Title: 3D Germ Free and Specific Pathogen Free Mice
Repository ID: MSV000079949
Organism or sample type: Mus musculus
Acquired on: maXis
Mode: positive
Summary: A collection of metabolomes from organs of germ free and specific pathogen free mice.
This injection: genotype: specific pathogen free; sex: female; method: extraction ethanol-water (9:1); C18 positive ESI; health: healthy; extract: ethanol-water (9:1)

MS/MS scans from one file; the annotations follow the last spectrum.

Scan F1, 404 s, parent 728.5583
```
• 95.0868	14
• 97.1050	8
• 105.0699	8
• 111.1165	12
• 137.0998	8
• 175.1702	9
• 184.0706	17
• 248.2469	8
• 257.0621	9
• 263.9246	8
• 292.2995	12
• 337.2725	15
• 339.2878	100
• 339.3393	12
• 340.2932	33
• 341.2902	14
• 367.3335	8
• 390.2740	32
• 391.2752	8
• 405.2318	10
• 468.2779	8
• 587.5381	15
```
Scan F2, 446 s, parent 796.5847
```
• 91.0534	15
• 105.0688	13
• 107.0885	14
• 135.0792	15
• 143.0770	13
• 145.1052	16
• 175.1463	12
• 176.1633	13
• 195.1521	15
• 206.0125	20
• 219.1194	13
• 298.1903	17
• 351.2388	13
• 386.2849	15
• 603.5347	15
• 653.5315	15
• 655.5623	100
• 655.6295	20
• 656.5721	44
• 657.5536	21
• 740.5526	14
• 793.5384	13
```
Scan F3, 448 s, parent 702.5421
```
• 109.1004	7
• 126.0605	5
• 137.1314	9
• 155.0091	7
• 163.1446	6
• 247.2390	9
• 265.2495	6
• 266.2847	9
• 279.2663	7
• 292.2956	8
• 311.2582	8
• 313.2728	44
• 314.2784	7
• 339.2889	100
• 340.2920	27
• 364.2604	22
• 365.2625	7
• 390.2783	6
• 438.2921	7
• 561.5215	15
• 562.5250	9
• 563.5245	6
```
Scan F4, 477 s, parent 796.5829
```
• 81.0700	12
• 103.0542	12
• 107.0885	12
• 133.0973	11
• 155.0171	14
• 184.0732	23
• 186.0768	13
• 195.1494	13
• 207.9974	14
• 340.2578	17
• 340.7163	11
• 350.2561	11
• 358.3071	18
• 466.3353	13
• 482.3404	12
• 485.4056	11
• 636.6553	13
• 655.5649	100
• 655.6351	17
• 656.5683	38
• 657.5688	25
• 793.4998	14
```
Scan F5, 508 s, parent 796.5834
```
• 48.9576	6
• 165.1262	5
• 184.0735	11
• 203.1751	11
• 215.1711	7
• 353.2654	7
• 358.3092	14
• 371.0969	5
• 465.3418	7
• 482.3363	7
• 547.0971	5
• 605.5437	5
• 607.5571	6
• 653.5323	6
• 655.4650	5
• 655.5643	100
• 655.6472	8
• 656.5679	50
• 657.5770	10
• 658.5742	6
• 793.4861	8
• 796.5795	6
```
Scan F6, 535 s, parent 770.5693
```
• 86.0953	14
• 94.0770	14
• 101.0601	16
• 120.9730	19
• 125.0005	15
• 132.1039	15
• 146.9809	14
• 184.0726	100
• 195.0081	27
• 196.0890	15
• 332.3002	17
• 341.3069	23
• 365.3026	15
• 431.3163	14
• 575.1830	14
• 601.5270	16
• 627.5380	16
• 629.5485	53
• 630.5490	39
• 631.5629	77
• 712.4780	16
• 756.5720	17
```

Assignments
F1 (728.5583): Ion formula C41H79NO7P+; adduct and structure open. Class: Glycerophospholipids. Estimated probability 1.00.
Assigned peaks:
- 105.0699 = C8H9+
- 111.1165 = C8H15+
- 175.1702 = C10H23O2+
- 292.2995 = C20H38N+
- 337.2725 = C21H37O3+
- 339.2878 = C21H39O3+
- 390.2740 = C24H38O4+•
- 587.5381 = C39H71O3+
F2 (796.5847): Fragments are those of a phosphatidylethanolamine. Mass fits PE 40:4, C45H82NO8P, as [M+H]+. Sum composition; the individual chains are not resolved.
Assigned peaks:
- 91.0534 = C7H7+
- 206.0125 = C10H7O3P+•
- 386.2849 = C28H36N+
- 603.5347 = C39H71O4+
- 655.5623 = C43H75O4+
- 655.6295 = C44H81NO2+•
- 656.5721 = C39H79NO4P+
F3 (702.5421): Lipid PE O-34:2 (C39H76NO7P, [M+H]+); chains and positions are not fixed. Estimated probability 0.92.
Assigned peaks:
- 109.1004 = C8H13+
- 266.2847 = C18H36N+
- 311.2582 = C19H35O3+
- 313.2728 = C19H37O3+
- 339.2889 = C21H39O3+
- 364.2604 = C18H39NO4P+
- 390.2783 = C20H41NO4P+
- 561.5215 = C37H69O3+
F4 (796.5829): Ion formula C45H83NO8P+; adduct and structure open. Estimated probability 0.93.
Assigned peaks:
- 81.0700 = C6H9+
- 103.0542 = C8H7+
- 184.0732 = C5H15NO4P+
- 186.0768 = C8H12NO4+
- 482.3404 = C27H49NO4P+
- 655.5649 = C43H75O4+
F5 (796.5834): Ion formula C45H83NO8P+; adduct and structure open. Estimated probability 0.98.
Assigned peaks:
- 184.0735 = C5H15NO4P+
- 358.3092 = C24H40NO+
- 655.5643 = C43H75O4+
- 796.5795 = C45H83NO8P+ precursor
F6 (770.5693): Ion formula C43H81NO8P+; adduct and structure open. Estimated probability 0.91.
Assigned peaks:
- 101.0601 = C5H9O2+
- 125.0005 = C2H6O4P+
- 184.0726 = C5H15NO4P+
- 431.3163 = C27H43O4+
- 627.5380 = C41H71O4+
- 629.5485 = C41H73O4+
- 631.5629 = C41H75O4+
